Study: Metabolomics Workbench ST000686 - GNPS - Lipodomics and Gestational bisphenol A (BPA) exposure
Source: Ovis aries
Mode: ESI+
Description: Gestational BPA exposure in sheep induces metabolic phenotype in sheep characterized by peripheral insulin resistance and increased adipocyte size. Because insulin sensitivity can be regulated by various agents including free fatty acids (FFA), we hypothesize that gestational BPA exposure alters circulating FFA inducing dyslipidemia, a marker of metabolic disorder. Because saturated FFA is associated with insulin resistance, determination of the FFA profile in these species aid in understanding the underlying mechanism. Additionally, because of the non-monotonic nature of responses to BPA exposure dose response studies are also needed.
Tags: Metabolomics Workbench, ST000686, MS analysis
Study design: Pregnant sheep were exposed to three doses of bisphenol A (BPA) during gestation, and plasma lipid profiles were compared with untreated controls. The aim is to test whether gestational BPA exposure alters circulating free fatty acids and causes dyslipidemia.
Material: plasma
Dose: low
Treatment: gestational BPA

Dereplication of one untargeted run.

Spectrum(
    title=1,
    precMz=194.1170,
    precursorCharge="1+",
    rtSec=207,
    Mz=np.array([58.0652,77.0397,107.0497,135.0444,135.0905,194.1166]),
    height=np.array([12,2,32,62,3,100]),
    assignment=["C3H8N+","","C7H7O+ loss of C4H9NO","C8H7O2+ loss of C3H9N","","precursor"]
)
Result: Composition C11H16NO2+; not identified further. Confidence 1.00.

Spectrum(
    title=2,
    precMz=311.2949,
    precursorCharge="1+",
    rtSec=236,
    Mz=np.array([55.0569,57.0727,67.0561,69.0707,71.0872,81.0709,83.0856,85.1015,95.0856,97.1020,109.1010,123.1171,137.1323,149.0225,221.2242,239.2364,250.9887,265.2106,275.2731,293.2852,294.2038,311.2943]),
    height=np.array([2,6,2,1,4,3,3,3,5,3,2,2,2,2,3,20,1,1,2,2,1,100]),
    assignment=["","","","C5H9+","","C6H9+","C6H11+","C6H13+","C7H11+","C7H13+","C8H13+","C9H15+","C10H17+","","","C16H31O+ loss of C4H8O","","","C20H35+ loss of 2 H2O","C20H37O+ loss of H2O","","precursor"]
)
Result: Composition C20H39O2+; not identified further. Confidence 0.99.

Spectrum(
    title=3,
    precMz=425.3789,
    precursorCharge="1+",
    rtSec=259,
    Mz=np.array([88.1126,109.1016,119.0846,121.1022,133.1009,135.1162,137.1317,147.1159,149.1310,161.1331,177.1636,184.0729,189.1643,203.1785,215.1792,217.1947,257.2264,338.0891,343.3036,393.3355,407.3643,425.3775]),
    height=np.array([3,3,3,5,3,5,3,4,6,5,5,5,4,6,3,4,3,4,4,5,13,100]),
    assignment=["","C8H13+","C9H11+","C9H13+","C10H13+","C10H15+","C10H17+","C11H15+","C11H17+","C12H17+","C13H21+","","C14H21+","C15H23+","C16H23+","C16H25+","C19H29+","","","","C30H47+ loss of H2O","precursor"]
)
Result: Formula only (level 4): ion C30H49O+; adduct uncertain.

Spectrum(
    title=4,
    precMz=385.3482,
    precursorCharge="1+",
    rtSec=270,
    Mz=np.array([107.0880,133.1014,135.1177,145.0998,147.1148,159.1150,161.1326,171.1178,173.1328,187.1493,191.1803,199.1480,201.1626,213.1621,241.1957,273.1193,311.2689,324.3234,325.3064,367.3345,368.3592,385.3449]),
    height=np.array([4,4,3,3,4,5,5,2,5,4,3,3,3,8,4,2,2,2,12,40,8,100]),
    assignment=["","C10H13+","C10H15+","C11H13+","","","C12H17+","C13H15+","C13H17+","C14H19+","C14H23+","C15H19+","C15H21+","C16H21+","C18H25+","","","","","C27H43+ loss of H2O","","precursor"]
)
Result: Composition C27H45O+; not identified further. Likely class: Steroids and steroid derivatives. Confidence 0.98.

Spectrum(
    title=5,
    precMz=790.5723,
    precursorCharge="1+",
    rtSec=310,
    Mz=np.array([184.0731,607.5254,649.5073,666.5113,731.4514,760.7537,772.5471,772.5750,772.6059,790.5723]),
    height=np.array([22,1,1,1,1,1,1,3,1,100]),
    assignment=["C5H15NO4P+","","","","","","","","","precursor"]
)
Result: ether phosphatidylcholine; PC O-38:7; C46H80NO7P; [M+H]+.

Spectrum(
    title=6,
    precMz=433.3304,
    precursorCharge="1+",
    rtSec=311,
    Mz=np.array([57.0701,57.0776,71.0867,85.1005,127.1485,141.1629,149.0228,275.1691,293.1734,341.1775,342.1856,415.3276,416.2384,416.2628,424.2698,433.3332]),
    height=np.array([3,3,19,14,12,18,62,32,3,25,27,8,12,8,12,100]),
    assignment=["C4H9+","","C5H11+","C6H13+","C9H19+","C10H21+","C8H5O3+","","C17H25O4+","","","","","","","precursor"]
)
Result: Likely formula C27H44O4 ([M+H]+, ion C27H45O4+). Confidence 0.93.

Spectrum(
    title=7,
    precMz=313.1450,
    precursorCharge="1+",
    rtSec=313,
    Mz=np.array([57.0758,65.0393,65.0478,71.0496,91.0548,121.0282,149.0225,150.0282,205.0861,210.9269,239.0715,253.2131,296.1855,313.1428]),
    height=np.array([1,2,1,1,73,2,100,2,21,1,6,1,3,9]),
    assignment=["","","","","C7H7+","","C8H5O3+","","C12H13O3+","","C15H11O3+ loss of C4H10O","","","precursor"]
)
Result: Composition C19H21O4+; not identified further. Likely class: Benzene and substituted derivatives. Possibly formed in the source. Confidence 1.00.

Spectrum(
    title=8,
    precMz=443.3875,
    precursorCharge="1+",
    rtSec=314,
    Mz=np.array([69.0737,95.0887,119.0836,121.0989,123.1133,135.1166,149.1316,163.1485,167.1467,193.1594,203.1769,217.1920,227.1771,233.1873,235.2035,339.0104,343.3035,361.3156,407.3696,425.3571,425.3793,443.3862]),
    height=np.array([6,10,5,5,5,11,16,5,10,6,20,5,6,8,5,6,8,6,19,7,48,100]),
    assignment=["","","","","","C10H15+","C11H17+","C12H19+","","C13H21O+","","","","","C16H27O+","","","","C30H47+ loss of 2 H2O","","C30H49O+ loss of H2O","precursor"]
)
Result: Composition C30H51O2+; not identified further. Likely class: Prenol lipids. Confidence 1.00.

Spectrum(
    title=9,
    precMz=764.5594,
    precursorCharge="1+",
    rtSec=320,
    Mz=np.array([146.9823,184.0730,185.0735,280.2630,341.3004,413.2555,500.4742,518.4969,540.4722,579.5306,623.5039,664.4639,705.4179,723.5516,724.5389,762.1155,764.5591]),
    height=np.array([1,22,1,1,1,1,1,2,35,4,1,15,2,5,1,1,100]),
    assignment=["","C5H15NO4P+","","C18H34NO+","","","","","","","","C38H67NO6P+","","","","","precursor"]
)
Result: ether phosphatidylcholine; PC O-36:6; C44H78NO7P; [M+H]+.

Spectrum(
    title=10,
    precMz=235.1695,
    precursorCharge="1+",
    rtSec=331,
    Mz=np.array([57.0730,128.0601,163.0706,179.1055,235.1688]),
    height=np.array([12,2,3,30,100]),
    assignment=["","","","C11H15O2+ loss of C4H8","precursor"]
)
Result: Likely formula C15H22O2 ([M+H]+, ion C15H23O2+). Confidence 0.91.
Structure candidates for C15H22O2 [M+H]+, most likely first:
- Petasol, C=C(C)C1CC2(C)C(=CC1=O)CCC(O)C2C (35%)
- 3,5-Ditert-butyl-4-hydroxybenzaldehyde, CC(C)(C)c1cc(C=O)cc(C(C)(C)C)c1O (14%)
- other (51%)

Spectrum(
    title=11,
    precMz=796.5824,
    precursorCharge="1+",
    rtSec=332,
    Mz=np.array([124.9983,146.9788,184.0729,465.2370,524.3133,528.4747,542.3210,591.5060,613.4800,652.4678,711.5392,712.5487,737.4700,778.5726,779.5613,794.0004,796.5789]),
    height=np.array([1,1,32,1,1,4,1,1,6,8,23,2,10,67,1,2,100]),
    assignment=["","","C5H15NO4P+","","","C35H62NO2+","","","","C37H67NO6P+","","","","C45H81NO7P+ loss of H2O","","","precursor"]
)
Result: Likely formula C45H82NO8P ([M+H]+, ion C45H83NO8P+). Likely class: Glycerophospholipids. Confidence 0.92.

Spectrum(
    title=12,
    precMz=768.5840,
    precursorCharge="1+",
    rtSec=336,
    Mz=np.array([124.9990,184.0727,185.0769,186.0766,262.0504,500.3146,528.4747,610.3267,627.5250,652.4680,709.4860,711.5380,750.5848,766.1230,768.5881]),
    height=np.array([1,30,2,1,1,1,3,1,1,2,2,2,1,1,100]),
    assignment=["","C5H15NO4P+","","","","","C35H62NO2+","","","C37H67NO6P+","","","C44H81NO6P+ loss of H2O","","precursor"]
)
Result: Lipid PC O-36:4 (C44H82NO7P, [M+H]+); chains and positions are not fixed. Confidence 0.93.

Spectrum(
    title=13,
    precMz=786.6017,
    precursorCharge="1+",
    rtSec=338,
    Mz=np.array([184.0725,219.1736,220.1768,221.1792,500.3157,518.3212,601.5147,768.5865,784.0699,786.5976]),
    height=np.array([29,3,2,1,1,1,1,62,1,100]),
    assignment=["C5H15NO4P+","C15H23O+","","","","","","C44H83NO7P+ loss of H2O","","precursor"]
)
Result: Composition C44H85NO8P+; not identified further. Likely class: Glycerophospholipids. Confidence 0.90.

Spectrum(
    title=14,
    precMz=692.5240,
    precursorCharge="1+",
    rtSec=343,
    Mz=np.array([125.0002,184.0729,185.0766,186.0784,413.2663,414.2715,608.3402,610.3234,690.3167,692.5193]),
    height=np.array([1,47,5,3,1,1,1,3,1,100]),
    assignment=["","C5H15NO4P+","","","","","","","","precursor"]
)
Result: PC 29:0, C37H74NO8P, [M+H]+; phosphatidylcholine by its class-specific fragments.

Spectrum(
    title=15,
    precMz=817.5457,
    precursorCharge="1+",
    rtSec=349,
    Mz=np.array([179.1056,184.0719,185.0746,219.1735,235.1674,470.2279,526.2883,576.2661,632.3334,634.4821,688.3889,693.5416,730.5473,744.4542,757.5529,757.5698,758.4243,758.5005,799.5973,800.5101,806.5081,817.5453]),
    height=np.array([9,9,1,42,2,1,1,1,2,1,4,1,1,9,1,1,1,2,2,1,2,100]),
    assignment=["C11H15O2+","C7H10N3O3+","","C15H23O+","","","","","C36H46N3O7+","","","","","C44H62N3O7+ loss of C4H11N","","","","C47H68NO7+ loss of CH5N3","","","","precursor"]
)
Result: Composition C48H73N4O7+; not identified further. Likely class: Benzene and substituted derivatives. Confidence 0.94.
Structure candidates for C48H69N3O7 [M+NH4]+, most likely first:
- CC(C)(C)c1cc(Cn2c(=O)n(Cc3cc(C(C)(C)C)c(O)c(C(C)(C)C)c3)c(=O)n(Cc3cc(C(C)(C)C)c(O)c(C(C)(C)CO)c3)c2=O)cc(C(C)(C)C)c1O (in silico) (8%)
- CC(C)(C)c1cc(Cn2c(=O)n(Cc3cc(C(C)(C)C)c(O)c(C(C)(C)C)c3)c(=O)n(Cc3cc(C(C)(C)C)c(O)c(C(C)(C)C)c3O)c2=O)cc(C(C)(C)C)c1O (in silico) (6%)
- other (86%)

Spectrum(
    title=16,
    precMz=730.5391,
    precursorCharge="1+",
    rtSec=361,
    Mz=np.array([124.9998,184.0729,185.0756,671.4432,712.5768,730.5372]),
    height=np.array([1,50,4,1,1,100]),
    assignment=["","C5H15NO4P+","","","","precursor"]
)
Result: Level 3: PC 32:2 | C40H76NO8P | [M+H]+.

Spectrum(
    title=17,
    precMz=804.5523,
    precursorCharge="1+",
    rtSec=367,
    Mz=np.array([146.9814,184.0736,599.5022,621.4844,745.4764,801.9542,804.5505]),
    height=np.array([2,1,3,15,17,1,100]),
    assignment=["C2H5NaO4P+","","","","C41H71NaO8P+ loss of C3H9N","","precursor"]
)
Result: Likely formula C44H80NO8P ([M+Na]+, ion C44H80NNaO8P+). Likely class: Glycerophospholipids. Confidence 0.92.

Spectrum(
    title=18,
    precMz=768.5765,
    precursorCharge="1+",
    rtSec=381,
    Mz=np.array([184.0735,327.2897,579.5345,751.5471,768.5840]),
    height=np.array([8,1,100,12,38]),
    assignment=["C5H15NO4P+","","C37H71O4+","C40H80O10P+ loss of NH3",""]
)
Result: Likely formula C40H79O10P ([M+NH4]+, ion C40H83NO10P+). Likely class: Glycerophospholipids. Confidence 0.99.

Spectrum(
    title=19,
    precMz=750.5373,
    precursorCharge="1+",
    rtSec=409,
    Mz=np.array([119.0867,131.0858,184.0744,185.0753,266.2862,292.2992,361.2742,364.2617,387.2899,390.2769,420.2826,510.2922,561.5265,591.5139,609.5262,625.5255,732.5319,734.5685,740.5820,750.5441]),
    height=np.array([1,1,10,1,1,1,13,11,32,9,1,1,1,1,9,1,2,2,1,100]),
    assignment=["","","","","","","C23H37O3+","","C25H39O3+","","","","","","C41H69O3+","","C43H75NO6P+ loss of H2O","","","precursor"]
)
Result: Composition C43H77NO7P+; not identified further. Likely class: Glycerophospholipids. Confidence 1.00.

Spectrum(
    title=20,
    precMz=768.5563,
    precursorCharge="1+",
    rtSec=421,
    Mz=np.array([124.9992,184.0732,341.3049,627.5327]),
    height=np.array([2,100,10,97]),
    assignment=["","C5H15NO4P+","C21H41O3+","C41H71O4+"]
)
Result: Composition C43H79NO8P+; not identified further. Likely class: Glycerophospholipids. Confidence 0.99.

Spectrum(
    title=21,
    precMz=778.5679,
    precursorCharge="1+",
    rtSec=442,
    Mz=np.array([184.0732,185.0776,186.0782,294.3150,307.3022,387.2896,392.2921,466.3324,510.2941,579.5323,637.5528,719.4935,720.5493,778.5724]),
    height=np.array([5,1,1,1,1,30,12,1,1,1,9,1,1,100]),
    assignment=["C5H15NO4P+","","","","","C25H39O3+","","","","C37H71O4+","","","","precursor"]
)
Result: Composition C45H81NO7P+; not identified further. Likely class: Glycerophospholipids. Confidence 1.00.

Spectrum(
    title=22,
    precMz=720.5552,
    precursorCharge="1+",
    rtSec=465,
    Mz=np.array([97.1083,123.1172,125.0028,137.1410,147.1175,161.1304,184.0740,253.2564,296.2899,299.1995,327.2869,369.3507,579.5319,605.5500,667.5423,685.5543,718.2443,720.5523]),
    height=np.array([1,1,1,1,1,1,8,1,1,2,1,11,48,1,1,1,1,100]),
    assignment=["","","","","","","","","","","","C27H45+","C37H71O4+","","","","","precursor"]
)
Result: Composition C39H79NO8P+; not identified further. Likely class: Glycerophospholipids. Confidence 1.00.

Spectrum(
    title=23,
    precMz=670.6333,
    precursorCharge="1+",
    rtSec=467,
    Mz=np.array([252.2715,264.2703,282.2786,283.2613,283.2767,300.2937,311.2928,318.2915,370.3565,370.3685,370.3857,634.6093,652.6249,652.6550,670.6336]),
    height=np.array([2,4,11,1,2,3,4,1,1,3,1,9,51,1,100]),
    assignment=["","C18H34N+","C18H36NO+","","","","C20H39O2+","","","C23H48NO2+","","C41H80NO3+ loss of 2 H2O","C41H82NO4+ loss of H2O","","precursor"]
)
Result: Composition C41H84NO5+; not identified further. Confidence 1.00.

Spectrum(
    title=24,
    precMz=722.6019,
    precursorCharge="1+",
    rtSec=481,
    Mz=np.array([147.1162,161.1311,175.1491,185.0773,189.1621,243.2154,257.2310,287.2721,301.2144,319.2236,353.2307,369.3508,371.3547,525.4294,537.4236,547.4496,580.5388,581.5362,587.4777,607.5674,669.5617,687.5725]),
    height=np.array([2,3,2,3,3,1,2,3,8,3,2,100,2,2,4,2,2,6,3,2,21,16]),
    assignment=["","","","","","","","","C20H29O2+","","","C27H45+","","","","","","","","","C47H73O2+ loss of 2 H2O + NH3","C47H75O3+ loss of H2O + NH3"]
)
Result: Lipid CE 20:4;O2 (C47H76O4, [M+NH4]+); chains and positions are not fixed. Confidence 0.90.

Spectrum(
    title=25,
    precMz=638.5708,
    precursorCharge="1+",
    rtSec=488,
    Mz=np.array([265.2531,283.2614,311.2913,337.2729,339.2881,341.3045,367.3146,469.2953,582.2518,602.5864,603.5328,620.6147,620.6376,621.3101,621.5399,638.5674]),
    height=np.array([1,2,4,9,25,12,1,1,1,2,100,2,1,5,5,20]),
    assignment=["","","","C21H37O3+","C21H39O3+","C21H41O3+","","","","","C39H71O4+ loss of H2O + NH3","","","","C39H73O5+ loss of NH3","precursor"]
)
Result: Lipid: DG 36:2 (C39H72O5, [M+NH4]+). Only the total of carbons and double bonds is known.
